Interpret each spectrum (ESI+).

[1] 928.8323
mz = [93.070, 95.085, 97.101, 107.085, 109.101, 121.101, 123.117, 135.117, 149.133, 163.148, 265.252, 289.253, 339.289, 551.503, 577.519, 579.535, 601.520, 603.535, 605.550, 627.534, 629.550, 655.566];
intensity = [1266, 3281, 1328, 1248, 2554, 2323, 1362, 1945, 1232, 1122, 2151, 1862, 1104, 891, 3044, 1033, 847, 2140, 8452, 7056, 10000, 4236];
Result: Level 3: TG 56:4 | C59H106O6 | [M+NH4]+. Observed at 4293 s.
Peaks:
  93.070 = C7H9+
  95.085 = C7H11+
  97.101 = C7H13+
  107.085 = C8H11+
  109.101 = C8H13+
  121.101 = C9H13+
  123.117 = C9H15+
  135.117 = C10H15+
  149.133 = C11H17+
  163.148 = C12H19+
  265.252 = C18H33O+
  289.253 = C20H33O+
  339.289 = C21H39O3+
  551.503 = C35H67O4+
  577.519 = C37H69O4+
  579.535 = C37H71O4+
  601.520 = C39H69O4+
  603.535 = C39H71O4+
  605.550 = C39H73O4+
  627.534 = C41H71O4+
  629.550 = C41H73O4+
  655.566 = C43H75O4+

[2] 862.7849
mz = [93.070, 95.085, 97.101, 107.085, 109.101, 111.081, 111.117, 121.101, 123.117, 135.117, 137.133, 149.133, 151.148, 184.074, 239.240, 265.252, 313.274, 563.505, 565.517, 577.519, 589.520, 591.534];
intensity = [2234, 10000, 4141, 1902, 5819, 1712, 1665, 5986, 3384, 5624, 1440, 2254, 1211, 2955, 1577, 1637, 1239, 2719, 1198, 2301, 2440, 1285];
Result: triacylglycerol; TG 51:2; C54H100O6; [M+NH4]+. Observed at 4262 s.
Peaks:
  93.070 = C7H9+
  95.085 = C7H11+
  97.101 = C7H13+
  107.085 = C8H11+
  109.101 = C8H13+
  111.081 = C7H11O+
  111.117 = C8H15+
  121.101 = C9H13+
  123.117 = C9H15+
  135.117 = C10H15+
  137.133 = C10H17+
  149.133 = C11H17+
  151.148 = C11H19+
  265.252 = C18H33O+
  313.274 = C19H37O3+
  563.505 = C36H67O4+
  565.517 = C36H69O4+
  577.519 = C37H69O4+
  589.520 = C38H69O4+
  591.534 = C38H71O4+

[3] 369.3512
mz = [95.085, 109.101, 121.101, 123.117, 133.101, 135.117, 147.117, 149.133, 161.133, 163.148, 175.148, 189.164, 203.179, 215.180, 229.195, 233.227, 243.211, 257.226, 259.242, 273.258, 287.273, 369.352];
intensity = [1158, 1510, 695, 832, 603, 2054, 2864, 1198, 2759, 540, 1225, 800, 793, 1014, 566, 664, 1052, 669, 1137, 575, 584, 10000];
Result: Ion formula C27H45+; adduct and structure open. Likely class: Steroids and steroid derivatives. Observed at 4273 s.
Peaks:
  95.085 = C7H11+
  109.101 = C8H13+
  121.101 = C9H13+
  123.117 = C9H15+
  133.101 = C10H13+
  135.117 = C10H15+
  147.117 = C11H15+
  149.133 = C11H17+
  161.133 = C12H17+
  163.148 = C12H19+
  175.148 = C13H19+
  189.164 = C14H21+
  203.179 = C15H23+
  215.180 = C16H23+
  229.195 = C17H25+
  233.227 = C17H29+
  243.211 = C18H27+
  257.226 = C19H29+
  259.242 = C19H31+
  273.258 = C20H33+ loss of C7H12
  287.273 = C21H35+ loss of C6H10
  369.352 = C27H45+ precursor

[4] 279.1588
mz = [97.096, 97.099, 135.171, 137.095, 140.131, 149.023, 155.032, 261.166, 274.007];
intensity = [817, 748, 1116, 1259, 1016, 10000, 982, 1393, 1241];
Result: Likely formula C16H22O4 ([M+H]+, ion C16H23O4+). Likely class: Benzene and substituted derivatives. Observed at 4472 s.
Possible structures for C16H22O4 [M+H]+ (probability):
  0.30 Dibutyl phthalate, CCCCOC(=O)c1ccccc1C(=O)OCCCC
  0.05 Octyl hydrogen phthalate, CCCCCCCCOC(=O)c1ccccc1C(=O)O
  0.05 Diisobutyl phthalate, CC(C)COC(=O)c1ccccc1C(=O)OCC(C)C
  0.03 2-Methyl butyl propyl phthalate, CCCOC(=O)c1ccccc1C(=O)OCC(C)CC
  0.57 other
Peaks:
  137.095 = C9H13O+
  149.023 = C8H5O3+

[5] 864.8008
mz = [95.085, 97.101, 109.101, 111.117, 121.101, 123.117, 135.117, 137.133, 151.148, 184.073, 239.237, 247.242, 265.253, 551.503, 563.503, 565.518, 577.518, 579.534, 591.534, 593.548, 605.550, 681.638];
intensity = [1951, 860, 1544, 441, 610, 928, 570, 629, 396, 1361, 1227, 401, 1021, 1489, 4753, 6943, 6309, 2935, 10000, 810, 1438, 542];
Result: triacylglycerol; TG 51:1; C54H102O6; [M+NH4]+. Observed at 4294 s.
Peaks:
  95.085 = C7H11+
  97.101 = C7H13+
  109.101 = C8H13+
  111.117 = C8H15+
  121.101 = C9H13+
  123.117 = C9H15+
  135.117 = C10H15+
  137.133 = C10H17+
  239.237 = C16H31O+
  247.242 = C18H31+
  265.253 = C18H33O+
  551.503 = C35H67O4+
  563.503 = C36H67O4+
  565.518 = C36H69O4+
  577.518 = C37H69O4+
  579.534 = C37H71O4+
  591.534 = C38H71O4+
  593.548 = C38H73O4+
  605.550 = C39H73O4+
  681.638 = C43H85O5+

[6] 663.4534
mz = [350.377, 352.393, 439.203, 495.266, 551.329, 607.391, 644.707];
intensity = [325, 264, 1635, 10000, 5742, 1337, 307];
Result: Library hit: Tris(2,4-di-tert-butylphenyl)phosphate; C42H63O4P; [M+H]+; CC(C)(C)c1ccc(OP(=O)(Oc2ccc(C(C)(C)C)cc2C(C)(C)C)Oc2ccc(C(C)(C)C)cc2C(C)(C)C)c(C(C)(C)C)c1. Class: Organic acids and derivatives / Organic phosphoric acids and derivatives. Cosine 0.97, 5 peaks. Observed at 4471 s.
Peaks:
  439.203 = C26H32O4P+
  495.266 = C30H40O4P+
  551.329 = C34H48O4P+
  607.391 = C38H56O4P+ loss of C4H8

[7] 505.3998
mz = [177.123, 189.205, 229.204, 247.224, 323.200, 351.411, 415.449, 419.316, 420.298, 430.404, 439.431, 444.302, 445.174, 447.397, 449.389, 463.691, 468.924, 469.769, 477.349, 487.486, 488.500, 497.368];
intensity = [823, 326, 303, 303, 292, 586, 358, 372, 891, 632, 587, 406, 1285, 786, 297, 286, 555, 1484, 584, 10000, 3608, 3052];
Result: No confident match or formula. Observed at 4676 s.

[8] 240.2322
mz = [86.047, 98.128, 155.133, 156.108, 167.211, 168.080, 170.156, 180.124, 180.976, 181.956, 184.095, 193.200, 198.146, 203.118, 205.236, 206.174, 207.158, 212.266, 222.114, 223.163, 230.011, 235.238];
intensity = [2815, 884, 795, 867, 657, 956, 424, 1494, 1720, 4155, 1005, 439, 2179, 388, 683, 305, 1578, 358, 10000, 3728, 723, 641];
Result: Not annotated. Observed at 4475 s.

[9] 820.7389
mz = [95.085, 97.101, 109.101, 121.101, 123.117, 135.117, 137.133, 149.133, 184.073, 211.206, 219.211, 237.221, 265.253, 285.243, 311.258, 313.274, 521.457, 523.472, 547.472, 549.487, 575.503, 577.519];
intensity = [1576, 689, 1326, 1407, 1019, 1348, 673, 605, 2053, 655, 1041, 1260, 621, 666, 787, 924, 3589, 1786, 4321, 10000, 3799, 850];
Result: [M+NH4]+ of TG 48:2, C51H94O6 (rule-based lipid annotation). Observed at 4182 s.
Peaks:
  95.085 = C7H11+
  97.101 = C7H13+
  109.101 = C8H13+
  121.101 = C9H13+
  123.117 = C9H15+
  135.117 = C10H15+
  137.133 = C10H17+
  149.133 = C11H17+
  211.206 = C14H27O+
  219.211 = C16H27+
  237.221 = C16H29O+
  265.253 = C18H33O+
  285.243 = C17H33O3+
  311.258 = C19H35O3+
  313.274 = C19H37O3+
  521.457 = C33H61O4+
  523.472 = C33H63O4+
  547.472 = C35H63O4+
  549.487 = C35H65O4+
  575.503 = C37H67O4+
  577.519 = C37H69O4+

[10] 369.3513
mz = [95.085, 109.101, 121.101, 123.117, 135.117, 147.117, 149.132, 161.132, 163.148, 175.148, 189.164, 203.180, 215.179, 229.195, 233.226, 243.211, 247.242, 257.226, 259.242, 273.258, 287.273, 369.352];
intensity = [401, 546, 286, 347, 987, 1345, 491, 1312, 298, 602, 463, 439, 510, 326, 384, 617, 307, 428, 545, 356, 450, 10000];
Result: Ion formula C27H45+; adduct and structure open. Likely class: Steroids and steroid derivatives. Observed at 4467 s.
Peaks:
  95.085 = C7H11+
  109.101 = C8H13+
  121.101 = C9H13+
  123.117 = C9H15+
  135.117 = C10H15+
  147.117 = C11H15+
  149.132 = C11H17+
  161.132 = C12H17+
  163.148 = C12H19+
  175.148 = C13H19+
  189.164 = C14H21+
  203.180 = C15H23+
  215.179 = C16H23+
  229.195 = C17H25+
  233.226 = C17H29+
  243.211 = C18H27+
  247.242 = C18H31+
  257.226 = C19H29+
  259.242 = C19H31+
  273.258 = C20H33+ loss of C7H12
  287.273 = C21H35+ loss of C6H10
  369.352 = C27H45+ precursor

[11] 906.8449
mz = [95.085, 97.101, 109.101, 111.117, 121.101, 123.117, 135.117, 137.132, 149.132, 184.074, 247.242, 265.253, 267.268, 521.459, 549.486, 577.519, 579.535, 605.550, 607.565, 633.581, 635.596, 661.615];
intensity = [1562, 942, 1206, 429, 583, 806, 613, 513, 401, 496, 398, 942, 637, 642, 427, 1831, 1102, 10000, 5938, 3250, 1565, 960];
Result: Level 3: TG 54:1 | C57H108O6 | [M+NH4]+. Observed at 4360 s.
Peaks:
  95.085 = C7H11+
  97.101 = C7H13+
  109.101 = C8H13+
  111.117 = C8H15+
  121.101 = C9H13+
  123.117 = C9H15+
  135.117 = C10H15+
  137.132 = C10H17+
  149.132 = C11H17+
  265.253 = C18H33O+
  267.268 = C18H35O+
  549.486 = C35H65O4+
  577.519 = C37H69O4+
  579.535 = C37H71O4+
  605.550 = C39H73O4+
  607.565 = C39H75O4+
  633.581 = C41H77O4+
  635.596 = C41H79O4+
  661.615 = C43H81O4+

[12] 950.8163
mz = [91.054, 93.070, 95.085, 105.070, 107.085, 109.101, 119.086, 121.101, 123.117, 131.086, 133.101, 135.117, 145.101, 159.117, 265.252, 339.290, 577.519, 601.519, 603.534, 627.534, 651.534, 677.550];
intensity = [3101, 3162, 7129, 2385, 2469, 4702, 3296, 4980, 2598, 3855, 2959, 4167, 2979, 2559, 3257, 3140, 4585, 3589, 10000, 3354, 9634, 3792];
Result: [M+NH4]+ of TG 58:7, C61H104O6 (rule-based lipid annotation). Observed at 4235 s.
Peaks:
  91.054 = C7H7+
  93.070 = C7H9+
  95.085 = C7H11+
  105.070 = C8H9+
  107.085 = C8H11+
  109.101 = C8H13+
  119.086 = C9H11+
  121.101 = C9H13+
  123.117 = C9H15+
  131.086 = C10H11+
  133.101 = C10H13+
  135.117 = C10H15+
  145.101 = C11H13+
  159.117 = C12H15+
  265.252 = C18H33O+
  339.290 = C21H39O3+
  577.519 = C37H69O4+
  601.519 = C39H69O4+
  603.534 = C39H71O4+
  627.534 = C41H71O4+
  651.534 = C43H71O4+
  677.550 = C45H73O4+

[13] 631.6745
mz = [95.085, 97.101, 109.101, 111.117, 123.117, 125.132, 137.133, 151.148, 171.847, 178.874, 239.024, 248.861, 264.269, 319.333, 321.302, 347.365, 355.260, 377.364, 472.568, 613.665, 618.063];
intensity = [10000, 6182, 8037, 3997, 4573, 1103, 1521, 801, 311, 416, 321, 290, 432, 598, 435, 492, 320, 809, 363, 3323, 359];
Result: Likely formula C44H86O ([M+H]+, ion C44H87O+). Observed at 4421 s.
Possible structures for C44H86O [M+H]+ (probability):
  0.08 CCCCCCCCC=CCCCCCCCCCCCCC(O)CCCCCCCCCCCC=CCCCCCCCC (in silico)
  0.03 CCCCCCCCC=CCCCCCCCCCCCCCC(=O)CCCCCCCCCCCCCCCCCCCC (in silico)
  0.89 other
Peaks:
  95.085 = C7H11+
  97.101 = C7H13+
  109.101 = C8H13+
  111.117 = C8H15+
  123.117 = C9H15+
  125.132 = C9H17+
  137.133 = C10H17+
  151.148 = C11H19+
  613.665 = C44H85+ loss of H2O

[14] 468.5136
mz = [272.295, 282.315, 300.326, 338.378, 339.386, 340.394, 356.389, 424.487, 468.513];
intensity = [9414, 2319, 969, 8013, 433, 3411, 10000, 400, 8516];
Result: Ion formula probably C31H66NO+. Observed at 4204 s.
Peaks:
  272.295 = C17H38NO+
  282.315 = C19H40N+
  300.326 = C19H42NO+
  338.378 = C23H48N+
  340.394 = C23H50N+
  356.389 = C23H50NO+
  424.487 = C29H62N+ loss of C2H4O
  468.513 = C31H66NO+ precursor

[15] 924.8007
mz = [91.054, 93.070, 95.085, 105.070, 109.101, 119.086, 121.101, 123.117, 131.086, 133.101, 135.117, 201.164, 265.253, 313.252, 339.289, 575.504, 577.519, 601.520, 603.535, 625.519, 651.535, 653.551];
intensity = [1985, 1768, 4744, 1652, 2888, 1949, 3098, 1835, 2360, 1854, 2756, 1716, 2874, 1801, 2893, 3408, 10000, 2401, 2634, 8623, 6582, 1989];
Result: triacylglycerol; TG 56:6; C59H102O6; [M+NH4]+. Observed at 4221 s.
Peaks:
  91.054 = C7H7+
  93.070 = C7H9+
  95.085 = C7H11+
  105.070 = C8H9+
  109.101 = C8H13+
  119.086 = C9H11+
  121.101 = C9H13+
  123.117 = C9H15+
  131.086 = C10H11+
  133.101 = C10H13+
  135.117 = C10H15+
  201.164 = C15H21+
  265.253 = C18H33O+
  313.252 = C22H33O+
  339.289 = C21H39O3+
  575.504 = C37H67O4+
  577.519 = C37H69O4+
  601.520 = C39H69O4+
  603.535 = C39H71O4+
  625.519 = C41H69O4+
  651.535 = C43H71O4+
  653.551 = C43H73O4+

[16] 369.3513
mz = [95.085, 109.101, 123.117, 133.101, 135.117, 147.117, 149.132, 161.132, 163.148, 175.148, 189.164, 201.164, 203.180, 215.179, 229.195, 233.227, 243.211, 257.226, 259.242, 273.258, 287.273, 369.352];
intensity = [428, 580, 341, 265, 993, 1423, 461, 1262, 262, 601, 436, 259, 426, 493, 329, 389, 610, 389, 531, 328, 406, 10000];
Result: Ion formula C27H45+; adduct and structure open. Likely class: Steroids and steroid derivatives. Observed at 4332 s.
Peaks:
  95.085 = C7H11+
  109.101 = C8H13+
  123.117 = C9H15+
  133.101 = C10H13+
  135.117 = C10H15+
  147.117 = C11H15+
  149.132 = C11H17+
  161.132 = C12H17+
  163.148 = C12H19+
  175.148 = C13H19+
  189.164 = C14H21+
  201.164 = C15H21+
  203.180 = C15H23+
  215.179 = C16H23+
  229.195 = C17H25+
  233.227 = C17H29+
  243.211 = C18H27+
  257.226 = C19H29+
  259.242 = C19H31+
  273.258 = C20H33+ loss of C7H12
  287.273 = C21H35+ loss of C6H10
  369.352 = C27H45+ precursor

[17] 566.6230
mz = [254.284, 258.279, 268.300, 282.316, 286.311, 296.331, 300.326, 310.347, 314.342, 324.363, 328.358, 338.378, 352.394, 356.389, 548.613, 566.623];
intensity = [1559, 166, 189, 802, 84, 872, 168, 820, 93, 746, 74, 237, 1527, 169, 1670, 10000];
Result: Likely formula C38H79NO ([M+H]+, ion C38H80NO+). Observed at 4214 s.
Peaks:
  254.284 = C17H36N+
  258.279 = C16H36NO+
  268.300 = C18H38N+
  282.316 = C19H40N+
  286.311 = C18H40NO+
  296.331 = C20H42N+
  300.326 = C19H42NO+
  310.347 = C21H44N+
  314.342 = C20H44NO+
  324.363 = C22H46N+
  328.358 = C21H46NO+
  338.378 = C23H48N+
  352.394 = C24H50N+
  356.389 = C23H50NO+
  548.613 = C38H78N+ loss of H2O
  566.623 = C38H80NO+ precursor

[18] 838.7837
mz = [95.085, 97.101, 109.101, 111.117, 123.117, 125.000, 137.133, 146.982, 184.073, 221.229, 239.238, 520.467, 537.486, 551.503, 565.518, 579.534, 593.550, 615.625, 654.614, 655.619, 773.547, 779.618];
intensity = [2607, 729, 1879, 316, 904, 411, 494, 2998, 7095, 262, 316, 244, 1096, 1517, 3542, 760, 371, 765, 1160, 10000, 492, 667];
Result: Lipid: TG 49:0 (C52H100O6, [M+NH4]+). Observed at 4297 s.
Peaks:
  95.085 = C7H11+
  97.101 = C7H13+
  109.101 = C8H13+
  123.117 = C9H15+
  137.133 = C10H17+
  537.486 = C34H65O4+
  551.503 = C35H67O4+
  565.518 = C36H69O4+
  579.534 = C37H71O4+

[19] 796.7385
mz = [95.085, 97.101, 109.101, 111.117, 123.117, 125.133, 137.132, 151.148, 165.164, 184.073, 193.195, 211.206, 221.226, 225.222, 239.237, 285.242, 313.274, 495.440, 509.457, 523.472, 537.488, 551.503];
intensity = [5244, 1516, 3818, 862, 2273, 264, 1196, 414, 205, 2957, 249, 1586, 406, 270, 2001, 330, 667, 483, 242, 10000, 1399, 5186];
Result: Lipid: TG 46:0 (C49H94O6, [M+NH4]+). Observed at 4222 s.
Peaks:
  95.085 = C7H11+
  97.101 = C7H13+
  109.101 = C8H13+
  111.117 = C8H15+
  123.117 = C9H15+
  137.132 = C10H17+
  151.148 = C11H19+
  211.206 = C14H27O+
  221.226 = C16H29+
  239.237 = C16H31O+
  313.274 = C19H37O3+
  495.440 = C31H59O4+
  523.472 = C33H63O4+
  537.488 = C34H65O4+
  551.503 = C35H67O4+

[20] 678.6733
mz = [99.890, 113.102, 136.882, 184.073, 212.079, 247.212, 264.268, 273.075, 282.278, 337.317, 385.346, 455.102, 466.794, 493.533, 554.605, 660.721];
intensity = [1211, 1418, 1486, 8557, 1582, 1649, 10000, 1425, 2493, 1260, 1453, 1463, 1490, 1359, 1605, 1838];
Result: Fragments are those of a ceramide. Mass fits Cer 18:1;O2/26:0, C44H87NO3, as [M+H]+. Observed at 4015 s.
Peaks:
  264.268 = C18H34N+
  493.533 = C34H69O+

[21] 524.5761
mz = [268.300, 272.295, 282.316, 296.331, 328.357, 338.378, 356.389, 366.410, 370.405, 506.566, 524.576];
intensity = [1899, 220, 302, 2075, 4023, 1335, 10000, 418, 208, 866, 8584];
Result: Ion formula C35H74NO+; adduct and structure open. Likely class: Organonitrogen compounds. Observed at 4345 s.
Peaks:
  268.300 = C18H38N+
  296.331 = C20H42N+
  328.357 = C21H46NO+
  338.378 = C23H48N+
  356.389 = C23H50NO+
  366.410 = C25H52N+
  506.566 = C35H72N+ loss of H2O
  524.576 = C35H74NO+ precursor

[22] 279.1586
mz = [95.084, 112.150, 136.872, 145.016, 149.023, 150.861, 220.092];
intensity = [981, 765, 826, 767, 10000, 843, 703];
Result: Likely formula C16H22O4 ([M+H]+, ion C16H23O4+). Likely class: Benzene and substituted derivatives. Observed at 4027 s.
Possible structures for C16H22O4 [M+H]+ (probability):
  0.30 Dibutyl phthalate, CCCCOC(=O)c1ccccc1C(=O)OCCCC
  0.07 Diisobutyl phthalate, CC(C)COC(=O)c1ccccc1C(=O)OCC(C)C
  0.05 Octyl hydrogen phthalate, CCCCCCCCOC(=O)c1ccccc1C(=O)O
  0.58 other
Peaks:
  149.023 = C8H5O3+

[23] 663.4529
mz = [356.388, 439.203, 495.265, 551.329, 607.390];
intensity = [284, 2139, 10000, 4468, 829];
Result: Level 2: Tris(2,4-di-tert-butylphenyl)phosphate | C42H63O4P | [M+H]+ | CC(C)(C)c1ccc(OP(=O)(Oc2ccc(C(C)(C)C)cc2C(C)(C)C)Oc2ccc(C(C)(C)C)cc2C(C)(C)C)c(C(C)(C)C)c1. Belongs to Organic acids and derivatives / Organic phosphoric acids and derivatives. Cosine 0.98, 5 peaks. Observed at 4596 s.
Peaks:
  439.203 = C26H32O4P+
  495.265 = C30H40O4P+
  551.329 = C34H48O4P+
  607.390 = C38H56O4P+ loss of C4H8

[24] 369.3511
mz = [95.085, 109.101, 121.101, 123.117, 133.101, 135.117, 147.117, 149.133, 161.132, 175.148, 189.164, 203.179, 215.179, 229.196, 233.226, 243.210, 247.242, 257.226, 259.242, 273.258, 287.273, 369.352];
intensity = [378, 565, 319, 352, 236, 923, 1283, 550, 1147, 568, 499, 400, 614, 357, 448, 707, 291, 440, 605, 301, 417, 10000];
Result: Ion formula C27H45+; adduct and structure open. Likely class: Steroids and steroid derivatives. Observed at 4594 s.
Peaks:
  95.085 = C7H11+
  109.101 = C8H13+
  121.101 = C9H13+
  123.117 = C9H15+
  133.101 = C10H13+
  135.117 = C10H15+
  147.117 = C11H15+
  149.133 = C11H17+
  161.132 = C12H17+
  175.148 = C13H19+
  189.164 = C14H21+
  203.179 = C15H23+
  215.179 = C16H23+
  229.196 = C17H25+
  233.226 = C17H29+
  243.210 = C18H27+
  247.242 = C18H31+
  257.226 = C19H29+
  259.242 = C19H31+
  273.258 = C20H33+ loss of C7H12
  287.273 = C21H35+ loss of C6H10
  369.352 = C27H45+ precursor

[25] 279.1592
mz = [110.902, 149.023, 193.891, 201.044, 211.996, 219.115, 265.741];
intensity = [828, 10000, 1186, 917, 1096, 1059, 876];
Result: Likely formula C16H22O4 ([M+H]+, ion C16H23O4+). Likely class: Benzene and substituted derivatives. Observed at 4720 s.
Possible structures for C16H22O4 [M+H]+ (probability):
  0.22 Octyl hydrogen phthalate, CCCCCCCCOC(=O)c1ccccc1C(=O)O
  0.07 Dibutyl phthalate, CCCCOC(=O)c1ccccc1C(=O)OCCCC
  0.06 Diisobutyl phthalate, CC(C)COC(=O)c1ccccc1C(=O)OCC(C)C
  0.03 2-Methyl butyl propyl phthalate, CCCOC(=O)c1ccccc1C(=O)OCC(C)CC
  0.62 other
Peaks:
  149.023 = C8H5O3+

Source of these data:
Organism: Homo sapiens
Mass spectrometer: LTQ Orbitrap Velos
Study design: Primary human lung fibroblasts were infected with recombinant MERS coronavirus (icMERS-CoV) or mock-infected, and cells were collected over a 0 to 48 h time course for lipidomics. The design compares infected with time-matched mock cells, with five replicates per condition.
Material: primary lung fibroblasts
Method: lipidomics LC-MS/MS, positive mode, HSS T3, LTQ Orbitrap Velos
Treatment: icMERS-CoV infection
Time: 12 h
Data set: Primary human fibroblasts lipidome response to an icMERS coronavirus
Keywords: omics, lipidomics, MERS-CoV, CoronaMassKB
